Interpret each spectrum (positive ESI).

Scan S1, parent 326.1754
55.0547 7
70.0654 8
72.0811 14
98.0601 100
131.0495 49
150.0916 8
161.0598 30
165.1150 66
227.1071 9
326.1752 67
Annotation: Ion formula C20H24NO3+; adduct and structure open. Class: Benzodioxoles. Elutes at 303 s.
Assigned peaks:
55.0547 C4H7+
70.0654 C4H8N+
72.0811 C4H10N+
98.0601 C5H8NO+
131.0495 C9H7O+ (C11H17NO2 lost)
150.0916 C9H12NO+ (C11H12O2 lost)
161.0598 C10H9O2+ (C10H15NO lost)
165.1150 C10H15NO+•
227.1071 C15H15O2+ (C5H9NO lost)
326.1752 C20H24NO3+ precursor

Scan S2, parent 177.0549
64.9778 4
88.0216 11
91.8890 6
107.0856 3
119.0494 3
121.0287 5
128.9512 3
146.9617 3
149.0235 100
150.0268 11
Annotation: Ion formula C10H9O3+; adduct and structure open. May be an in-source fragment. Elutes at 267 s.
Assigned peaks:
121.0287 C7H5O2+ (C3H4O lost)
149.0235 C8H5O3+ (C2H4 lost)

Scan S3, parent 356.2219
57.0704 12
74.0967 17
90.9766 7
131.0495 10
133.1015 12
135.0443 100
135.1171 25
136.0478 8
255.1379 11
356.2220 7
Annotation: Ion formula C22H30NO3+; adduct and structure open. Class: Benzodioxoles. Elutes at 342 s.
Assigned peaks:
57.0704 C4H9+
74.0967 C4H12N+
131.0495 C9H7O+
133.1015 C10H13+
135.0443 C8H7O2+
135.1171 C10H15+
255.1379 C17H19O2+ (C5H11NO lost)
356.2220 C22H30NO3+ precursor

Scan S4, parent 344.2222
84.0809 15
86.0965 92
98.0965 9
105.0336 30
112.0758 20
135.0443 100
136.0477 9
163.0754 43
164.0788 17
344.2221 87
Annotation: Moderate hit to Piperolein B, O=C(CCCCCCC=Cc1ccc2c(c1)OCO2)N1CCCCC1; C21H29NO3 as [M+H]+. The formula is firmer than the structure. (Benzodioxoles). Elutes at 344 s.
Assigned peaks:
84.0809 C5H10N+
86.0965 C5H12N+
98.0965 C6H12N+
112.0758 C6H10NO+
135.0443 C8H7O2+
163.0754 C10H11O2+ (C11H19NO lost)
344.2221 C21H30NO3+ precursor

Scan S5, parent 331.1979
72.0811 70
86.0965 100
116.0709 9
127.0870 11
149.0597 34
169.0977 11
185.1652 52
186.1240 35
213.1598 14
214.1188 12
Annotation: Ion C14H27N4O5+, likely [M+H]+ of C14H26N4O5; structure open. Elutes at 50 s.
Structure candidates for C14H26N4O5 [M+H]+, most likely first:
Gln-Ala-Ile, CCC(C)C(NC(=O)C(C)NC(=O)C(N)CCC(N)=O)C(=O)O, p=6%
Gln-Ala-Leu, CC(C)CC(NC(=O)C(C)NC(=O)C(N)CCC(N)=O)C(=O)O, p=5%
none of these, p=89%
Assigned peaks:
72.0811 C4H10N+
86.0965 C5H12N+
116.0709 C5H10NO2+
127.0870 C6H11N2O+
149.0597 C9H9O2+ (C5H18N4O3 lost)
169.0977 C8H13N2O2+ (C6H14N2O3 lost)
185.1652 C10H21N2O+ (C4H6N2O4 lost)
186.1240 C8H16N3O2+ (C6H11NO3 lost)
213.1598 C11H21N2O2+ (C3H6N2O3 lost)
214.1188 C9H16N3O3+ (C5H11NO2 lost)

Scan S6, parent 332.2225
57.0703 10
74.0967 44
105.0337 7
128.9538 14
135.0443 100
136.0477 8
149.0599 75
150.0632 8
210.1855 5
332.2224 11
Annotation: Ion formula C20H30NO3+; adduct and structure open. Class: Benzodioxoles. Elutes at 324 s.
Assigned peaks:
57.0703 C4H9+
74.0967 C4H12N+
105.0337 C7H5O+
135.0443 C8H7O2+ (C12H23NO lost)
149.0599 C9H9O2+ (C11H21NO lost)
210.1855 C13H24NO+ (C7H6O2 lost)
332.2224 C20H30NO3+ precursor

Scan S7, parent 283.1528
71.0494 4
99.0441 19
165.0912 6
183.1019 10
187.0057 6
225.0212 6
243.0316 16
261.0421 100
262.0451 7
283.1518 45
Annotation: Unassigned. Elutes at 182 s.

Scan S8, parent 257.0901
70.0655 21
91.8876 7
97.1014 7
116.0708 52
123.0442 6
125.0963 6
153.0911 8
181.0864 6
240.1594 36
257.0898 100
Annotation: Ion formula C12H14N2NaO3+; adduct and structure open. Another ion of the same compound would help confirm this. Elutes at 167 s.
Assigned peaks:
70.0655 C4H8N+ (C8H6NNaO3 lost)
116.0708 C5H10NO2+ (C7H4NNaO lost)
123.0442 C7H7O2+ (C5H7N2NaO lost)
125.0963 C8H13O+ (C4HN2NaO2 lost)
153.0911 C9H13O2+ (C3HN2NaO lost)
181.0864 C10H13O3+ (C2HN2Na lost)
257.0898 C12H14N2NaO3+ precursor

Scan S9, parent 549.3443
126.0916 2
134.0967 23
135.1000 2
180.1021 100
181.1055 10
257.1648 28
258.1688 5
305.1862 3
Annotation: No annotation. Elutes at 261 s.

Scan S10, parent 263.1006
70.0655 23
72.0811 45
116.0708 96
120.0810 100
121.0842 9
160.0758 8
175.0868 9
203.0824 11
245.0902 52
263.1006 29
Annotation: Ion formula C11H16N2NaO4+; adduct and structure open. Another ion of the same compound would help confirm this. Elutes at 121 s.
Assigned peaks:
70.0655 C4H8N+ (C7H8NNaO4 lost)
72.0811 C4H10N+ (C7H6NNaO4 lost)
116.0708 C5H10NO2+ (C6H6NNaO2 lost)
120.0810 C8H10N+ (C3H6NNaO4 lost)
160.0758 C10H10NO+ (CH6NNaO3 lost)
175.0868 C10H11N2O+ (CH5NaO3 lost)
203.0824 C11H11N2O2+ (H5NaO2 lost)
245.0902 C11H14N2NaO3+ (H2O lost)
263.1006 C11H16N2NaO4+ precursor

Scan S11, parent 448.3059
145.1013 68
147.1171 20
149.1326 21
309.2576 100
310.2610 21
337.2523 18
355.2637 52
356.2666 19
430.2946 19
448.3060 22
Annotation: Ion formula C26H42NO5+; adduct and structure open. Class: Steroids and steroid derivatives. Elutes at 251 s.
Assigned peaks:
145.1013 C11H13+
147.1171 C11H15+
149.1326 C11H17+
309.2576 C23H33+ (C3H9NO5 lost)
337.2523 C24H33O+ (C2H9NO4 lost)
355.2637 C24H35O2+ (C2H7NO3 lost)
430.2946 C26H40NO4+ (H2O lost)
448.3060 C26H42NO5+ precursor

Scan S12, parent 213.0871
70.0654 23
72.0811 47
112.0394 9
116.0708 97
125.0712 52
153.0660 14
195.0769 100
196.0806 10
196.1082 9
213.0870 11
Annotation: Ion C9H13N2O4+, likely [M+H]+ of C9H12N2O4; structure open. Elutes at 26 s.
Structure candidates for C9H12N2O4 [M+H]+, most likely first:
O=C(O)CC1NC(=O)C2CCCN2C1=O, p=12%
none of these, p=88%
Assigned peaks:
70.0654 C4H8N+ (C5H5NO4 lost)
72.0811 C4H10N+ (C5H3NO4 lost)
112.0394 C5H6NO2+ (C4H7NO2 lost)
116.0708 C5H10NO2+ (C4H3NO2 lost)
125.0712 C6H9N2O+ (C3H4O3 lost)
153.0660 C7H9N2O2+ (C2H4O2 lost)
195.0769 C9H11N2O3+ (H2O lost)
213.0870 C9H13N2O4+ precursor

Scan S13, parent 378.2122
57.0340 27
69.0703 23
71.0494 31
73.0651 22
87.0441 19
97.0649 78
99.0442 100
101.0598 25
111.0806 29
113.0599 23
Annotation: Ion C17H32NO8+, likely [M+NH4]+ of C17H28O8; structure open. Elutes at 295 s.
Structure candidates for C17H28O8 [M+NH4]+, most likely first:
C(OCC(COCC1CO1)(COCC1CO1)COCC1CO1)C1CO1, p=45%
COC(=O)C(C)(C)C1OCC2(CO1)COC(C(C)(C)C(=O)OC)OC2, p=5%
none of these, p=50%
Assigned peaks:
57.0340 C3H5O+
69.0703 C5H9+
71.0494 C4H7O+
73.0651 C4H9O+
87.0441 C4H7O2+
97.0649 C6H9O+
99.0442 C5H7O2+
101.0598 C5H9O2+
111.0806 C7H11O+
113.0599 C6H9O2+
